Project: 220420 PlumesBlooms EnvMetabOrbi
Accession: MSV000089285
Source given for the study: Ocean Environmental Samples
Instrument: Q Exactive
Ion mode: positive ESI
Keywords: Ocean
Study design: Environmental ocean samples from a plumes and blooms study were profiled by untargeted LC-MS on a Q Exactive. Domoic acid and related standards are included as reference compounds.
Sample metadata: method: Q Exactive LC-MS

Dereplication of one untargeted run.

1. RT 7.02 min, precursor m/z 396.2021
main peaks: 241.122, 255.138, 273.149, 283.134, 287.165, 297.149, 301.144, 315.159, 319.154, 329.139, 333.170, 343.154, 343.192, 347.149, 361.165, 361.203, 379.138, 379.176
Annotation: Likely formula C20H26O7 ([M+NH4]+, ion C20H30NO7+). Estimated probability 0.98.
Annotated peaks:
255.138 = C17H19O2+ loss of C3H11NO5
273.149 = C17H21O3+ loss of C3H9NO4
283.134 = C18H19O3+ loss of C2H11NO4
287.165 = C18H23O3+ loss of C2H7NO4
297.149 = C19H21O3+ loss of CH9NO4
301.144 = C18H21O4+ loss of C2H9NO3
315.159 = C19H23O4+ loss of CH7NO3
319.154 = C18H23O5+ loss of C2H7NO2
329.139 = C19H21O5+ loss of CH9NO2
333.170 = C19H25O5+ loss of CH5NO2
343.154 = C20H23O5+ loss of 2 H2O + NH3
347.149 = C19H23O6+ loss of CH7NO
361.165 = C20H25O6+ loss of H2O + NH3
379.176 = C20H27O7+ loss of NH3

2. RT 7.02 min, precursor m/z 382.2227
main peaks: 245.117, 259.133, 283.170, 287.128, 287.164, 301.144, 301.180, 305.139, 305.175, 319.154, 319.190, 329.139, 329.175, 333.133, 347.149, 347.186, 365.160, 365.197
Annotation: Likely formula C20H28O6 ([M+NH4]+, ion C20H32NO6+). Estimated probability 0.96.
Annotated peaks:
283.170 = C19H23O2+ loss of CH9NO4
287.128 = C17H19O4+ loss of C3H13NO2
287.164 = C18H23O3+ loss of C2H9NO3
301.144 = C18H21O4+ loss of C2H11NO2
301.180 = C19H25O3+ loss of CH7NO3
305.139 = C17H21O5+ loss of C3H11NO
305.175 = C18H25O4+ loss of C2H7NO2
319.154 = C18H23O5+ loss of C2H9NO
319.190 = C19H27O4+ loss of CH5NO2
329.175 = C20H25O4+ loss of 2 H2O + NH3
347.186 = C20H27O5+ loss of H2O + NH3
365.197 = C20H29O6+ loss of NH3

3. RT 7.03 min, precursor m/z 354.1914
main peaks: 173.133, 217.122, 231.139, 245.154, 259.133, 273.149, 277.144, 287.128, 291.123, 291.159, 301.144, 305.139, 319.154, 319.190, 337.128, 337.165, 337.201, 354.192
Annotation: Likely formula C18H24O6 ([M+NH4]+, ion C18H28NO6+). Estimated probability 0.98.
Annotated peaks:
173.133 = C13H17+ loss of C5H11NO6
217.122 = C14H17O2+ loss of C4H11NO4
231.139 = C15H19O2+ loss of C3H9NO4
245.154 = C16H21O2+ loss of C2H7NO4
259.133 = C16H19O3+ loss of C2H9NO3
273.149 = C17H21O3+ loss of CH7NO3
277.144 = C16H21O4+ loss of C2H7NO2
287.128 = C17H19O4+ loss of CH9NO2
291.123 = C16H19O5+ loss of C2H9NO
291.159 = C17H23O4+ loss of CH5NO2
301.144 = C18H21O4+ loss of 2 H2O + NH3
305.139 = C17H21O5+ loss of CH7NO
319.154 = C18H23O5+ loss of H2O + NH3
337.165 = C18H25O6+ loss of NH3
354.192 = C18H28NO6+ precursor

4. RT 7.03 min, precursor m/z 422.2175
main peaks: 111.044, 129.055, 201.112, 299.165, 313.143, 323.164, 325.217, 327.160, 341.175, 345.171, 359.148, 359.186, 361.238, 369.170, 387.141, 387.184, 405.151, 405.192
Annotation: Likely formula C22H28O7 ([M+NH4]+, ion C22H32NO7+). Estimated probability 0.95.
Annotated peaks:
111.044 = C6H7O2+
129.055 = C6H9O3+
201.112 = C10H17O4+
299.165 = C19H23O3+ loss of C3H9NO4
313.143 = C19H21O4+ loss of C3H11NO3
323.164 = C21H23O3+ loss of CH9NO4
327.160 = C20H23O4+ loss of C2H9NO3
341.175 = C21H25O4+ loss of CH7NO3
345.171 = C20H25O5+ loss of C2H7NO2
359.186 = C21H27O5+ loss of CH5NO2
369.170 = C22H25O5+ loss of 2 H2O + NH3
405.192 = C22H29O7+ loss of NH3

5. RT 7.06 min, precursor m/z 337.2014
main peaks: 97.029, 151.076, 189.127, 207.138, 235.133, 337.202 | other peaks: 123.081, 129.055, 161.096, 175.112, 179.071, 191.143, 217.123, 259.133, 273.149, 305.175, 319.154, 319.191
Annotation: Likely formula C19H28O5 ([M+H]+, ion C19H29O5+). Estimated probability 0.84.
Annotated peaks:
97.029 = C5H5O2+
123.081 = C8H11O+
129.055 = C6H9O3+
151.076 = C9H11O2+ loss of C10H18O3
161.096 = C11H13O+ loss of C8H16O4
175.112 = C12H15O+ loss of C7H14O4
179.071 = C10H11O3+ loss of C9H18O2
189.127 = C13H17O+ loss of C6H12O4
191.143 = C13H19O+ loss of C6H10O4
207.138 = C13H19O2+ loss of C6H10O3
217.123 = C14H17O2+ loss of C5H12O3
235.133 = C14H19O3+ loss of C5H10O2
305.175 = C18H25O4+ loss of CH4O
319.191 = C19H27O4+ loss of H2O
337.202 = C19H29O5+ precursor

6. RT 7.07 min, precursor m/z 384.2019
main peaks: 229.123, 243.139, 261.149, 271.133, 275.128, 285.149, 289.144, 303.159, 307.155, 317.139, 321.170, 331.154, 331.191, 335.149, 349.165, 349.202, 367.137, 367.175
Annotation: Likely formula C19H26O7 ([M+NH4]+, ion C19H30NO7+). Estimated probability 0.97.
Annotated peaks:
243.139 = C16H19O2+ loss of C3H11NO5
261.149 = C16H21O3+ loss of C3H9NO4
271.133 = C17H19O3+ loss of C2H11NO4
275.128 = C16H19O4+ loss of C3H11NO3
285.149 = C18H21O3+ loss of CH9NO4
289.144 = C17H21O4+ loss of C2H9NO3
303.159 = C18H23O4+ loss of CH7NO3
307.155 = C17H23O5+ loss of C2H7NO2
317.139 = C18H21O5+ loss of CH9NO2
321.170 = C18H25O5+ loss of CH5NO2
331.154 = C19H23O5+ loss of 2 H2O + NH3
335.149 = C18H23O6+ loss of CH7NO
349.165 = C19H25O6+ loss of H2O + NH3
367.175 = C19H27O7+ loss of NH3

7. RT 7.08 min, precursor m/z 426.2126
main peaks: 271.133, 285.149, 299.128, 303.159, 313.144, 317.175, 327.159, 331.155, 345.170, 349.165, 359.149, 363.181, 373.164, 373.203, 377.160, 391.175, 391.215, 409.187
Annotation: Likely formula C21H28O8 ([M+NH4]+, ion C21H32NO8+). Estimated probability 0.97.
Annotated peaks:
285.149 = C18H21O3+ loss of C3H11NO5
299.128 = C18H19O4+ loss of C3H13NO4
303.159 = C18H23O4+ loss of C3H9NO4
313.144 = C19H21O4+ loss of C2H11NO4
317.175 = C19H25O4+ loss of C2H7NO4
327.159 = C20H23O4+ loss of CH9NO4
331.155 = C19H23O5+ loss of C2H9NO3
345.170 = C20H25O5+ loss of CH7NO3
349.165 = C19H25O6+ loss of C2H7NO2
359.149 = C20H23O6+ loss of CH9NO2
363.181 = C20H27O6+ loss of CH5NO2
373.164 = C21H25O6+ loss of 2 H2O + NH3
377.160 = C20H25O7+ loss of CH7NO
391.175 = C21H27O7+ loss of H2O + NH3
409.187 = C21H29O8+ loss of NH3

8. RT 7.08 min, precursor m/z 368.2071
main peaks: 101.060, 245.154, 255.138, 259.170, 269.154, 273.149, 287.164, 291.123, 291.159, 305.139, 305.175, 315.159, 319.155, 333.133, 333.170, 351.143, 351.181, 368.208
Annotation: Likely formula C19H26O6 ([M+NH4]+, ion C19H30NO6+). Estimated probability 0.97.
Annotated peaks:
101.060 = C5H9O2+
245.154 = C16H21O2+ loss of C3H9NO4
255.138 = C17H19O2+ loss of C2H11NO4
259.170 = C17H23O2+ loss of C2H7NO4
269.154 = C18H21O2+ loss of CH9NO4
273.149 = C17H21O3+ loss of C2H9NO3
287.164 = C18H23O3+ loss of CH7NO3
291.123 = C16H19O5+ loss of C3H11NO
291.159 = C17H23O4+ loss of C2H7NO2
305.139 = C17H21O5+ loss of C2H9NO
305.175 = C18H25O4+ loss of CH5NO2
315.159 = C19H23O4+ loss of 2 H2O + NH3
319.155 = C18H23O5+ loss of CH7NO
333.170 = C19H25O5+ loss of H2O + NH3
351.181 = C19H27O6+ loss of NH3
368.208 = C19H30NO6+ precursor

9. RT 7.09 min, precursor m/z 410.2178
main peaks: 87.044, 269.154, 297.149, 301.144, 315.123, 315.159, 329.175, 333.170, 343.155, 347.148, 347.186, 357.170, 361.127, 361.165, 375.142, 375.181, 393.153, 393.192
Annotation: Likely formula C21H28O7 ([M+NH4]+, ion C21H32NO7+). Estimated probability 0.97.
Annotated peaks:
87.044 = C4H7O2+
269.154 = C18H21O2+ loss of C3H11NO5
297.149 = C19H21O3+ loss of C2H11NO4
301.144 = C18H21O4+ loss of C3H11NO3
315.123 = C18H19O5+ loss of C3H13NO2
315.159 = C19H23O4+ loss of C2H9NO3
329.175 = C20H25O4+ loss of CH7NO3
333.170 = C19H25O5+ loss of C2H7NO2
343.155 = C20H23O5+ loss of CH9NO2
347.186 = C20H27O5+ loss of CH5NO2
357.170 = C21H25O5+ loss of 2 H2O + NH3
361.165 = C20H25O6+ loss of CH7NO
375.181 = C21H27O6+ loss of H2O + NH3
393.192 = C21H29O7+ loss of NH3

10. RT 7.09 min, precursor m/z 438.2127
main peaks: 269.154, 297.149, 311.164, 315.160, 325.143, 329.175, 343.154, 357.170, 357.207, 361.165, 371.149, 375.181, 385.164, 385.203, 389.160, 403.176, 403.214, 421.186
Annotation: Likely formula C22H28O8 ([M+NH4]+, ion C22H32NO8+). Class: Prenol lipids. Estimated probability 0.95.
Annotated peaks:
269.154 = C18H21O2+ loss of C4H11NO6
297.149 = C19H21O3+ loss of C3H11NO5
311.164 = C20H23O3+ loss of C2H9NO5
315.160 = C19H23O4+ loss of C3H9NO4
325.143 = C20H21O4+ loss of C2H11NO4
329.175 = C20H25O4+ loss of C2H7NO4
343.154 = C20H23O5+ loss of C2H9NO3
357.170 = C21H25O5+ loss of CH7NO3
361.165 = C20H25O6+ loss of C2H7NO2
371.149 = C21H23O6+ loss of CH9NO2
375.181 = C21H27O6+ loss of CH5NO2
385.164 = C22H25O6+ loss of 2 H2O + NH3
389.160 = C21H25O7+ loss of CH7NO
403.176 = C22H27O7+ loss of H2O + NH3
421.186 = C22H29O8+ loss of NH3

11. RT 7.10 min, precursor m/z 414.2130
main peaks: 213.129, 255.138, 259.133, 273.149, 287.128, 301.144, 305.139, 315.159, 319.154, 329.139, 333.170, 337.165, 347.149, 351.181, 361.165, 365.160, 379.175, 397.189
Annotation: Likely formula C20H28O8 ([M+NH4]+, ion C20H32NO8+). Estimated probability 0.97.
Annotated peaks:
213.129 = C15H17O+
255.138 = C17H19O2+ loss of C3H13NO6
273.149 = C17H21O3+ loss of C3H11NO5
287.128 = C17H19O4+ loss of C3H13NO4
301.144 = C18H21O4+ loss of C2H11NO4
305.139 = C17H21O5+ loss of C3H11NO3
315.159 = C19H23O4+ loss of CH9NO4
319.154 = C18H23O5+ loss of C2H9NO3
329.139 = C19H21O5+ loss of CH11NO3
333.170 = C19H25O5+ loss of CH7NO3
337.165 = C18H25O6+ loss of C2H7NO2
347.149 = C19H23O6+ loss of CH9NO2
351.181 = C19H27O6+ loss of CH5NO2
361.165 = C20H25O6+ loss of 2 H2O + NH3
365.160 = C19H25O7+ loss of CH7NO
379.175 = C20H27O7+ loss of H2O + NH3

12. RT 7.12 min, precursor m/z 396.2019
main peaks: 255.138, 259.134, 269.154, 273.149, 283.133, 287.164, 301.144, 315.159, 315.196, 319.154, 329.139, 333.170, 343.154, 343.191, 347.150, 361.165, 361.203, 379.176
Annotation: Likely formula C20H26O7 ([M+NH4]+, ion C20H30NO7+). Estimated probability 0.97.
Annotated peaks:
255.138 = C17H19O2+ loss of C3H11NO5
259.134 = C16H19O3+ loss of C4H11NO4
269.154 = C18H21O2+ loss of C2H9NO5
273.149 = C17H21O3+ loss of C3H9NO4
283.133 = C18H19O3+ loss of C2H11NO4
287.164 = C18H23O3+ loss of C2H7NO4
301.144 = C18H21O4+ loss of C2H9NO3
315.159 = C19H23O4+ loss of CH7NO3
319.154 = C18H23O5+ loss of C2H7NO2
329.139 = C19H21O5+ loss of CH9NO2
333.170 = C19H25O5+ loss of CH5NO2
343.154 = C20H23O5+ loss of 2 H2O + NH3
347.150 = C19H23O6+ loss of CH7NO
361.165 = C20H25O6+ loss of H2O + NH3
379.176 = C20H27O7+ loss of NH3

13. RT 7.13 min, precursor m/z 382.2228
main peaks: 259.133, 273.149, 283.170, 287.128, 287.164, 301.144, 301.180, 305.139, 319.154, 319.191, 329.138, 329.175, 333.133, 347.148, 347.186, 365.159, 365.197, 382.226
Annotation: Likely formula C20H28O6 ([M+NH4]+, ion C20H32NO6+). Estimated probability 0.98.
Annotated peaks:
273.149 = C17H21O3+ loss of C3H11NO3
283.170 = C19H23O2+ loss of CH9NO4
287.128 = C17H19O4+ loss of C3H13NO2
287.164 = C18H23O3+ loss of C2H9NO3
301.144 = C18H21O4+ loss of C2H11NO2
301.180 = C19H25O3+ loss of CH7NO3
305.139 = C17H21O5+ loss of C3H11NO
319.154 = C18H23O5+ loss of C2H9NO
319.191 = C19H27O4+ loss of CH5NO2
329.175 = C20H25O4+ loss of 2 H2O + NH3
347.186 = C20H27O5+ loss of H2O + NH3
365.197 = C20H29O6+ loss of NH3
382.226 = C20H32NO6+ precursor

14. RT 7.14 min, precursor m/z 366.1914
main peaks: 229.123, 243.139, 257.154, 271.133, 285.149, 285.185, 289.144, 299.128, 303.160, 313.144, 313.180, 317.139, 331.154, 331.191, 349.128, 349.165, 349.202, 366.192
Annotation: Likely formula C19H24O6 ([M+NH4]+, ion C19H28NO6+). Estimated probability 0.97.
Annotated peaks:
229.123 = C15H17O2+ loss of C4H11NO4
243.139 = C16H19O2+ loss of C3H9NO4
257.154 = C17H21O2+ loss of C2H7NO4
271.133 = C17H19O3+ loss of C2H9NO3
285.149 = C18H21O3+ loss of CH7NO3
289.144 = C17H21O4+ loss of C2H7NO2
299.128 = C18H19O4+ loss of CH9NO2
303.160 = C18H23O4+ loss of CH5NO2
313.144 = C19H21O4+ loss of 2 H2O + NH3
317.139 = C18H21O5+ loss of CH7NO
331.154 = C19H23O5+ loss of H2O + NH3
349.165 = C19H25O6+ loss of NH3
366.192 = C19H28NO6+ precursor

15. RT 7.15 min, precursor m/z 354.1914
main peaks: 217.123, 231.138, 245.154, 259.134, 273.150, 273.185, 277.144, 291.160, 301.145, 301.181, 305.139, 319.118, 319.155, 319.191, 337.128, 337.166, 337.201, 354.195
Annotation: Likely formula C18H24O6 ([M+NH4]+, ion C18H28NO6+). Estimated probability 0.98.
Annotated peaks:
217.123 = C14H17O2+ loss of C4H11NO4
231.138 = C15H19O2+ loss of C3H9NO4
245.154 = C16H21O2+ loss of C2H7NO4
259.134 = C16H19O3+ loss of C2H9NO3
273.150 = C17H21O3+ loss of CH7NO3
277.144 = C16H21O4+ loss of C2H7NO2
291.160 = C17H23O4+ loss of CH5NO2
301.145 = C18H21O4+ loss of 2 H2O + NH3
305.139 = C17H21O5+ loss of CH7NO
319.155 = C18H23O5+ loss of H2O + NH3
337.166 = C18H25O6+ loss of NH3
354.195 = C18H28NO6+ precursor

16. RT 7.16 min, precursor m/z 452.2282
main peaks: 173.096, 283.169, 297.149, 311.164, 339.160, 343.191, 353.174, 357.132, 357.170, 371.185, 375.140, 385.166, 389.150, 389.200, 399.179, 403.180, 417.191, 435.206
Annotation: Likely formula C23H30O8 ([M+NH4]+, ion C23H34NO8+). Estimated probability 0.93.
Annotated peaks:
173.096 = C12H13O+
283.169 = C19H23O2+ loss of C4H11NO6
311.164 = C20H23O3+ loss of C3H11NO5
339.160 = C21H23O4+ loss of C2H11NO4
343.191 = C21H27O4+ loss of C2H7NO4
357.170 = C21H25O5+ loss of C2H9NO3
371.185 = C22H27O5+ loss of CH7NO3
385.166 = C22H25O6+ loss of CH9NO2
417.191 = C23H29O7+ loss of H2O + NH3

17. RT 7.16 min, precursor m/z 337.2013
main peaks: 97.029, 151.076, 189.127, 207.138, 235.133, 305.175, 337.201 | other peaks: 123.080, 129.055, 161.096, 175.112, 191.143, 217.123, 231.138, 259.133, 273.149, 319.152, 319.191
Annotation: The ion is C19H29O5+. Estimated probability 1.00.
Annotated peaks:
97.029 = C5H5O2+
123.080 = C8H11O+
129.055 = C6H9O3+
151.076 = C9H11O2+ loss of C10H18O3
161.096 = C11H13O+ loss of C8H16O4
175.112 = C12H15O+ loss of C7H14O4
189.127 = C13H17O+ loss of C6H12O4
191.143 = C13H19O+ loss of C6H10O4
207.138 = C13H19O2+ loss of C6H10O3
217.123 = C14H17O2+ loss of C5H12O3
235.133 = C14H19O3+ loss of C5H10O2
259.133 = C16H19O3+ loss of C3H10O2
273.149 = C17H21O3+ loss of C2H8O2
305.175 = C18H25O4+ loss of CH4O
319.191 = C19H27O4+ loss of H2O
337.201 = C19H29O5+ precursor

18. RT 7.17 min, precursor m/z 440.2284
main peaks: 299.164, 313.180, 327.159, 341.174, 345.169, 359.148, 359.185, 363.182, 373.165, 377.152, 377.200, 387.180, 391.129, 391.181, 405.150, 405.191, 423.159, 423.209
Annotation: Likely formula C22H30O8 ([M+NH4]+, ion C22H34NO8+). Estimated probability 0.97.
Annotated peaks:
299.164 = C19H23O3+ loss of C3H11NO5
313.180 = C20H25O3+ loss of C2H9NO5
327.159 = C20H23O4+ loss of C2H11NO4
341.174 = C21H25O4+ loss of CH9NO4
345.169 = C20H25O5+ loss of C2H9NO3
359.185 = C21H27O5+ loss of CH7NO3
373.165 = C21H25O6+ loss of CH9NO2
387.180 = C22H27O6+ loss of 2 H2O + NH3
405.191 = C22H29O7+ loss of H2O + NH3

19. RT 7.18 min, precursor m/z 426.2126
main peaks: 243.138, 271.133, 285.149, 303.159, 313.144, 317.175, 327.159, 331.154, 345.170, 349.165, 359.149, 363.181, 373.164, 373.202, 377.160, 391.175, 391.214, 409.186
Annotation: Likely formula C21H28O8 ([M+NH4]+, ion C21H32NO8+). Estimated probability 0.98.
Annotated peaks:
243.138 = C16H19O2+ loss of C5H13NO6
285.149 = C18H21O3+ loss of C3H11NO5
303.159 = C18H23O4+ loss of C3H9NO4
313.144 = C19H21O4+ loss of C2H11NO4
317.175 = C19H25O4+ loss of C2H7NO4
327.159 = C20H23O4+ loss of CH9NO4
331.154 = C19H23O5+ loss of C2H9NO3
345.170 = C20H25O5+ loss of CH7NO3
349.165 = C19H25O6+ loss of C2H7NO2
359.149 = C20H23O6+ loss of CH9NO2
363.181 = C20H27O6+ loss of CH5NO2
373.164 = C21H25O6+ loss of 2 H2O + NH3
377.160 = C20H25O7+ loss of CH7NO
391.175 = C21H27O7+ loss of H2O + NH3
409.186 = C21H29O8+ loss of NH3

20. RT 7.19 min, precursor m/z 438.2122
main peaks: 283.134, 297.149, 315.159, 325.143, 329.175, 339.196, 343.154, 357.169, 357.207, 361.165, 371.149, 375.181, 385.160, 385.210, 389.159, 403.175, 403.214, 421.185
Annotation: The ion is C22H32NO8+. Estimated probability 1.00.
Annotated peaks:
297.149 = C19H21O3+ loss of C3H11NO5
315.159 = C19H23O4+ loss of C3H9NO4
325.143 = C20H21O4+ loss of C2H11NO4
329.175 = C20H25O4+ loss of C2H7NO4
343.154 = C20H23O5+ loss of C2H9NO3
357.169 = C21H25O5+ loss of CH7NO3
361.165 = C20H25O6+ loss of C2H7NO2
371.149 = C21H23O6+ loss of CH9NO2
375.181 = C21H27O6+ loss of CH5NO2
385.210 = C19H31NO7+•
389.159 = C21H25O7+ loss of CH7NO
403.175 = C22H27O7+ loss of H2O + NH3
421.185 = C22H29O8+ loss of NH3

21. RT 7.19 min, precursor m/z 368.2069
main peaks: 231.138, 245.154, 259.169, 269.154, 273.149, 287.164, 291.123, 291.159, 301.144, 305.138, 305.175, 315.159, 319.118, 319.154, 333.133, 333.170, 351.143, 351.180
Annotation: Likely formula C19H26O6 ([M+NH4]+, ion C19H30NO6+). Estimated probability 0.97.
Annotated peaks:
231.138 = C15H19O2+ loss of C4H11NO4
245.154 = C16H21O2+ loss of C3H9NO4
259.169 = C17H23O2+ loss of C2H7NO4
269.154 = C18H21O2+ loss of CH9NO4
273.149 = C17H21O3+ loss of C2H9NO3
287.164 = C18H23O3+ loss of CH7NO3
291.123 = C16H19O5+ loss of C3H11NO
291.159 = C17H23O4+ loss of C2H7NO2
301.144 = C18H21O4+ loss of CH9NO2
305.138 = C17H21O5+ loss of C2H9NO
305.175 = C18H25O4+ loss of CH5NO2
315.159 = C19H23O4+ loss of 2 H2O + NH3
319.154 = C18H23O5+ loss of CH7NO
333.170 = C19H25O5+ loss of H2O + NH3
351.180 = C19H27O6+ loss of NH3

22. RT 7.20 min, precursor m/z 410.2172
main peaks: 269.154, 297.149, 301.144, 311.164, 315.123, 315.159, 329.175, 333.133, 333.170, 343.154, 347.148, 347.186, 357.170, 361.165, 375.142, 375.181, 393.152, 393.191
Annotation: Likely formula C21H28O7 ([M+NH4]+, ion C21H32NO7+). Estimated probability 0.97.
Annotated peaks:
269.154 = C18H21O2+ loss of C3H11NO5
297.149 = C19H21O3+ loss of C2H11NO4
301.144 = C18H21O4+ loss of C3H11NO3
311.164 = C20H23O3+ loss of CH9NO4
315.123 = C18H19O5+ loss of C3H13NO2
315.159 = C19H23O4+ loss of C2H9NO3
329.175 = C20H25O4+ loss of CH7NO3
333.170 = C19H25O5+ loss of C2H7NO2
343.154 = C20H23O5+ loss of CH9NO2
347.186 = C20H27O5+ loss of CH5NO2
357.170 = C21H25O5+ loss of 2 H2O + NH3
361.165 = C20H25O6+ loss of CH7NO
375.181 = C21H27O6+ loss of H2O + NH3
393.191 = C21H29O7+ loss of NH3

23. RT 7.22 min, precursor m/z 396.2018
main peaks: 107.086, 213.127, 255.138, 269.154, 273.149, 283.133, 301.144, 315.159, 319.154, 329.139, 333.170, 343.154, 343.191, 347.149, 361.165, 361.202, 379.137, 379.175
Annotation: Likely formula C20H26O7 ([M+NH4]+, ion C20H30NO7+). Estimated probability 0.95.
Annotated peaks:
107.086 = C8H11+
213.127 = C15H17O+ loss of C5H13NO6
255.138 = C17H19O2+ loss of C3H11NO5
269.154 = C18H21O2+ loss of C2H9NO5
273.149 = C17H21O3+ loss of C3H9NO4
283.133 = C18H19O3+ loss of C2H11NO4
301.144 = C18H21O4+ loss of C2H9NO3
315.159 = C19H23O4+ loss of CH7NO3
319.154 = C18H23O5+ loss of C2H7NO2
329.139 = C19H21O5+ loss of CH9NO2
333.170 = C19H25O5+ loss of CH5NO2
343.154 = C20H23O5+ loss of 2 H2O + NH3
347.149 = C19H23O6+ loss of CH7NO
361.165 = C20H25O6+ loss of H2O + NH3
379.175 = C20H27O7+ loss of NH3

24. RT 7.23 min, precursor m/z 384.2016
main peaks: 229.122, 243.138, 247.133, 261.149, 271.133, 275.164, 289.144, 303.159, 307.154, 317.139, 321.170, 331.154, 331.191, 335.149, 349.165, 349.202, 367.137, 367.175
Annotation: Likely formula C19H26O7 ([M+NH4]+, ion C19H30NO7+). Estimated probability 0.96.
Annotated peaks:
243.138 = C16H19O2+ loss of C3H11NO5
247.133 = C15H19O3+ loss of C4H11NO4
261.149 = C16H21O3+ loss of C3H9NO4
271.133 = C17H19O3+ loss of C2H11NO4
275.164 = C17H23O3+ loss of C2H7NO4
289.144 = C17H21O4+ loss of C2H9NO3
303.159 = C18H23O4+ loss of CH7NO3
307.154 = C17H23O5+ loss of C2H7NO2
317.139 = C18H21O5+ loss of CH9NO2
321.170 = C18H25O5+ loss of CH5NO2
331.154 = C19H23O5+ loss of 2 H2O + NH3
335.149 = C18H23O6+ loss of CH7NO
349.165 = C19H25O6+ loss of H2O + NH3
367.175 = C19H27O7+ loss of NH3

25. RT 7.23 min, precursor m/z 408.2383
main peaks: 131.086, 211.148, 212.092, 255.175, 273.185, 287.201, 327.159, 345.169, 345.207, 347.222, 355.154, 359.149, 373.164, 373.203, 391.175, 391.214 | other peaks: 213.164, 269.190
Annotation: Likely formula C22H30O6 ([M+NH4]+, ion C22H34NO6+). Estimated probability 0.98.
Annotated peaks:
131.086 = C10H11+
211.148 = C16H19+ loss of C6H15NO6
212.092 = C10H14NO4+ loss of C12H20O2
213.164 = C16H21+ loss of C6H13NO6
255.175 = C18H23O+ loss of C4H11NO5
269.190 = C19H25O+ loss of C3H9NO5
273.185 = C18H25O2+ loss of C4H9NO4
287.201 = C19H27O2+ loss of C3H7NO4
327.159 = C20H23O4+ loss of C2H11NO2
345.169 = C20H25O5+ loss of C2H9NO
345.207 = C21H29O4+ loss of CH5NO2
347.222 = C21H31O4+ loss of CH3NO2
373.203 = C22H29O5+ loss of H2O + NH3

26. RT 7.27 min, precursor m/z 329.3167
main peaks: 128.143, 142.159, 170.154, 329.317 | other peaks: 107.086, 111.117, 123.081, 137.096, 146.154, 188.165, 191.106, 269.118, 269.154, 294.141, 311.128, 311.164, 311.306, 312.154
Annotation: Likely formula C19H40N2O2 ([M+H]+, ion C19H41N2O2+). Estimated probability 0.97.
Annotated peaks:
128.143 = C8H18N+
142.159 = C9H20N+ loss of C10H21NO2
170.154 = C10H20NO+ loss of C9H21NO
188.165 = C10H22NO2+ loss of C9H19N
311.306 = C19H39N2O+ loss of H2O
329.317 = C19H41N2O2+ precursor

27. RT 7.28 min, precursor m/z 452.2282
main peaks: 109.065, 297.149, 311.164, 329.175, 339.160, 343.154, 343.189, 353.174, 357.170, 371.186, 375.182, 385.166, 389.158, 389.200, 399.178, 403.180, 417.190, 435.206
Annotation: Likely formula C23H30O8 ([M+NH4]+, ion C23H34NO8+). Estimated probability 0.96.
Annotated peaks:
109.065 = C7H9O+
311.164 = C20H23O3+ loss of C3H11NO5
329.175 = C20H25O4+ loss of C3H9NO4
339.160 = C21H23O4+ loss of C2H11NO4
343.154 = C20H23O5+ loss of C3H11NO3
353.174 = C22H25O4+ loss of CH9NO4
357.170 = C21H25O5+ loss of C2H9NO3
371.186 = C22H27O5+ loss of CH7NO3
375.182 = C21H27O6+ loss of C2H7NO2
385.166 = C22H25O6+ loss of CH9NO2
417.190 = C23H29O7+ loss of H2O + NH3

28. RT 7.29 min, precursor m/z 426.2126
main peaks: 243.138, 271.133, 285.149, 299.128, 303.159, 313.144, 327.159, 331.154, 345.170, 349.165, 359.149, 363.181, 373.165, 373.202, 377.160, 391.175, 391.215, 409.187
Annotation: Likely formula C21H28O8 ([M+NH4]+, ion C21H32NO8+). Estimated probability 0.94.
Annotated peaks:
243.138 = C16H19O2+ loss of C5H13NO6
285.149 = C18H21O3+ loss of C3H11NO5
299.128 = C18H19O4+ loss of C3H13NO4
303.159 = C18H23O4+ loss of C3H9NO4
313.144 = C19H21O4+ loss of C2H11NO4
327.159 = C20H23O4+ loss of CH9NO4
331.154 = C19H23O5+ loss of C2H9NO3
345.170 = C20H25O5+ loss of CH7NO3
349.165 = C19H25O6+ loss of C2H7NO2
359.149 = C20H23O6+ loss of CH9NO2
363.181 = C20H27O6+ loss of CH5NO2
373.165 = C21H25O6+ loss of 2 H2O + NH3
377.160 = C20H25O7+ loss of CH7NO
391.175 = C21H27O7+ loss of H2O + NH3
409.187 = C21H29O8+ loss of NH3

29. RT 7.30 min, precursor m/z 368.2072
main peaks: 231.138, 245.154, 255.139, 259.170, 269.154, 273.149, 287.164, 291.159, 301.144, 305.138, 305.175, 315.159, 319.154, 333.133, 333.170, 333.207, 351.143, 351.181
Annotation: Likely formula C19H26O6 ([M+NH4]+, ion C19H30NO6+). Estimated probability 0.96.
Annotated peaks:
231.138 = C15H19O2+ loss of C4H11NO4
245.154 = C16H21O2+ loss of C3H9NO4
255.139 = C17H19O2+ loss of C2H11NO4
259.170 = C17H23O2+ loss of C2H7NO4
269.154 = C18H21O2+ loss of CH9NO4
273.149 = C17H21O3+ loss of C2H9NO3
287.164 = C18H23O3+ loss of CH7NO3
291.159 = C17H23O4+ loss of C2H7NO2
301.144 = C18H21O4+ loss of CH9NO2
305.138 = C17H21O5+ loss of C2H9NO
305.175 = C18H25O4+ loss of CH5NO2
315.159 = C19H23O4+ loss of 2 H2O + NH3
319.154 = C18H23O5+ loss of CH7NO
333.170 = C19H25O5+ loss of H2O + NH3
351.181 = C19H27O6+ loss of NH3
